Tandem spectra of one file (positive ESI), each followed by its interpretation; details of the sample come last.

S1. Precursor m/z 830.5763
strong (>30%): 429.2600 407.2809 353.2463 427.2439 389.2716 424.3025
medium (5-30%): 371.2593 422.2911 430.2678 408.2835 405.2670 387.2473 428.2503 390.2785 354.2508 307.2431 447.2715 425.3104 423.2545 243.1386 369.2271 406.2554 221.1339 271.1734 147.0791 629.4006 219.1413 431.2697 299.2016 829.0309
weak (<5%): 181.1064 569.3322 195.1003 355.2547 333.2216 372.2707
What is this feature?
Composition C48H80NO10+; not identified further. This ion alone may not settle the call. tR 260 s.
Peak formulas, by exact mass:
181.1064 = C7H17O5+
243.1386 = C16H19O2+
299.2016 = C20H27O2+
307.2431 = C23H31+
333.2216 = C24H29O+
353.2463 = C24H33O2+
369.2271 = C20H33O6+
371.2593 = C24H35O3+
372.2707 = C27H34N+
389.2716 = C27H35NO+•
390.2785 = C27H36NO+
405.2670 = C27H35NO2+•
407.2809 = C24H39O5+
422.2911 = C24H40NO5+
423.2545 = C27H35O4+
425.3104 = C21H45O8+
427.2439 = C33H31+
428.2503 = C18H38NO10+
429.2600 = C33H33+
430.2678 = C33H34+•
569.3322 = C30H49O10+

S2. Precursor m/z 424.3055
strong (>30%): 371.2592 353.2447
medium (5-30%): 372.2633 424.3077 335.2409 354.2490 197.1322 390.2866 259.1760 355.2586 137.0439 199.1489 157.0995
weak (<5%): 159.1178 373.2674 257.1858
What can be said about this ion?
Composition C24H42NO5+; not identified further. Class: Steroids and steroid derivatives. tR 274 s.
Candidates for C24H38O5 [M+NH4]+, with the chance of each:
3-alpha-7-beta-12-keto, CC(CCC(=O)O)C1CCC2C3C(O)CC4CC(O)CCC4(C)C3CC(=O)C12C: 26%
7-Ketodeoxycholic acid, CC(CCC(=O)O)C1CCC2C3C(=O)CC4CC(O)CCC4(C)C3CC(O)C12C: 19%
3-Dehydrocholic acid, CC(CCC(=O)O)C1CCC2C3C(O)CC4CC(=O)CCC4(C)C3CC(O)C12C: 3%
not listed: 52%
Peak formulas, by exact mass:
137.0439 = C4H9O5+
159.1178 = C12H15+
197.1322 = C15H17+
199.1489 = C15H19+
371.2592 = C24H35O3+ (2 H2O + NH3 lost)
424.3077 = precursor

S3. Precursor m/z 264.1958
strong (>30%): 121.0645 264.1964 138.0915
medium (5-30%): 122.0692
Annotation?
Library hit: CCCCCCCC(=O)NCCc1ccc(O)cc1; C16H25NO2; [M+H]+. tR 279 s.
Peak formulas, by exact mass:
121.0645 = C8H9O+
138.0915 = C8H12NO+
264.1964 = precursor

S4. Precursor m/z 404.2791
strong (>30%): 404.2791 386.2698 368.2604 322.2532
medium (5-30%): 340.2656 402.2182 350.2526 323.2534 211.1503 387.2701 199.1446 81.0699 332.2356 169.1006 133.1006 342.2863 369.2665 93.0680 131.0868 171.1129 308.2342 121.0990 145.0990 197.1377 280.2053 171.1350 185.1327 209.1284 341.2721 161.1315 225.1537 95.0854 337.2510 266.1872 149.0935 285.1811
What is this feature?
Composition C24H38NO4+; not identified further. Class: Steroids and steroid derivatives. tR 291 s.
Peak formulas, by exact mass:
81.0699 = C6H9+
95.0854 = C7H11+
133.1006 = C10H13+
169.1006 = C13H13+
185.1327 = C14H17+
308.2342 = C19H32O3+•
322.2532 = C23H32N+ (CH6O4 lost)
332.2356 = C21H32O3+•
368.2604 = C24H34NO2+ (2 H2O lost)
386.2698 = C24H36NO3+ (H2O lost)
404.2791 = precursor

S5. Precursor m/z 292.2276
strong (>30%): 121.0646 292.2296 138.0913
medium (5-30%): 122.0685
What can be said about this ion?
[M+H]+, C18H29NO2, CCCCCCCCCC(=O)NCCc1ccc(O)cc1, N-[2-(4-hydroxyphenyl)ethyl]decanamide [level 2]. tR 322 s.
Peak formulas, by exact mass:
121.0646 = C8H9O+ (piece *CCc1ccc(O)cc1)
138.0913 = C8H12NO+ (piece *NCCc1ccc(O)cc1)
292.2296 = precursor

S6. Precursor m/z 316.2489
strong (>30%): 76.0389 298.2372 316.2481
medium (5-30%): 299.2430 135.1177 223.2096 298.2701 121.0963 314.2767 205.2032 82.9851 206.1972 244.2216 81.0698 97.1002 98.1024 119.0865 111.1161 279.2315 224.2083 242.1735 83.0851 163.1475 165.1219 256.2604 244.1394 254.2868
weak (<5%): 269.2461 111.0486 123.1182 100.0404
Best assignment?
Composition C17H34NO4+; not identified further. Class: Carboxylic acids and derivatives. tR 340 s.
Peak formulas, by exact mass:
76.0389 = C2H6NO2+
81.0698 = C6H9+
83.0851 = C6H11+
111.1161 = C8H15+
119.0865 = C9H11+
135.1177 = C10H15+
163.1475 = C12H19+
298.2372 = C17H32NO3+ (H2O lost)
316.2481 = precursor

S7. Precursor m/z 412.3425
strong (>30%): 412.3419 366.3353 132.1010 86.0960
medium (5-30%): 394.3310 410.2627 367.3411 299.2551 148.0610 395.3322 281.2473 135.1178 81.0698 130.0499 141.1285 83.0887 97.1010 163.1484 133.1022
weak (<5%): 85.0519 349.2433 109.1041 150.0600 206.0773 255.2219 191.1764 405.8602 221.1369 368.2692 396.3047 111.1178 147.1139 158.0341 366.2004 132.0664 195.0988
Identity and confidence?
Composition C24H46NO4+; not identified further. Class: Carboxylic acids and derivatives. tR 399 s.
Peak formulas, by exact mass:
81.0698 = C6H9+
86.0960 = C5H12N+
97.1010 = C7H13+
111.1178 = C8H15+
130.0499 = C5H8NO3+
132.0664 = C5H10NO3+
132.1010 = C6H14NO2+
135.1178 = C10H15+
148.0610 = C5H10NO4+
163.1484 = C12H19+
281.2473 = C18H33O2+
366.3353 = C23H44NO2+ (CH2O2 lost)
394.3310 = C24H44NO3+ (H2O lost)
412.3419 = precursor

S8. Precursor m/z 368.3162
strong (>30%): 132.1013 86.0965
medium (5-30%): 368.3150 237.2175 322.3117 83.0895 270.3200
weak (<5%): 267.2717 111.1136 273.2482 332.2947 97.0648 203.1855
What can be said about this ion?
C22H42NO3+; most likely C22H41NO3 as [M+H]+. No structure assigned. Class: Carboxylic acids and derivatives. tR 422 s.
Peak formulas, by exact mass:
86.0965 = C5H12N+
97.0648 = C6H9O+
132.1013 = C6H14NO2+
322.3117 = C21H40NO+ (CH2O2 lost)
332.2947 = C22H38NO+ (2 H2O lost)
368.3150 = precursor

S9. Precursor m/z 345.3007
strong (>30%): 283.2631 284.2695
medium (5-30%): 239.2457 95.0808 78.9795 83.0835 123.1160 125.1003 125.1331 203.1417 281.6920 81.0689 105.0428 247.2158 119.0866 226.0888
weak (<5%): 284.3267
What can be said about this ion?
Composition C20H41O4+; not identified further. tR 455 s.
Candidates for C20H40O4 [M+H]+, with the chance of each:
2-(2-hydroxyethoxy)ethyl hexadecanoate, CCCCCCCCCCCCCCCC(=O)OCCOCCO: 29%
14-(1-hydroxyethoxy)-3,3,14-trimethylpentadecanoic acid, CC(O)OC(C)(C)CCCCCCCCCCC(C)(C)CC(=O)O: 17%
1-hydroxybutan-2-yl 10-hydroxyhexadecanoate, CCCCCCC(O)CCCCCCCCC(=O)OC(CC)CO: 4%
not listed: 50%
Peak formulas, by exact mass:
81.0689 = C6H9+
123.1160 = C9H15+
125.1331 = C9H17+
283.2631 = C18H35O2+ (C2H6O2 lost)

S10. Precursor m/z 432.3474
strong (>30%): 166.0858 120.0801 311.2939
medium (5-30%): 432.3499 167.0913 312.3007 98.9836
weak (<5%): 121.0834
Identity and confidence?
[M+H]+ of C27H45NO3; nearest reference CCCCCCCCCCCCCCCCCC(=O)NC(Cc1ccccc1)C(=O)O, or a close isomer. Branching and double-bond position are not determined by this spectrum. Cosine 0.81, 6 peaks. tR 478 s.
Peak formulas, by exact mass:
120.0801 = C8H10N+
166.0858 = C9H12NO2+
432.3499 = precursor

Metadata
Organism or sample type: Homo sapiens
Acquired on: maXis
Study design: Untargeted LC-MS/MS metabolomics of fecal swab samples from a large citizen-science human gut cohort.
Clinical group: healthy
Extract: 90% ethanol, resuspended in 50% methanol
Material: feces
Data set: AmericanGut3K dataset
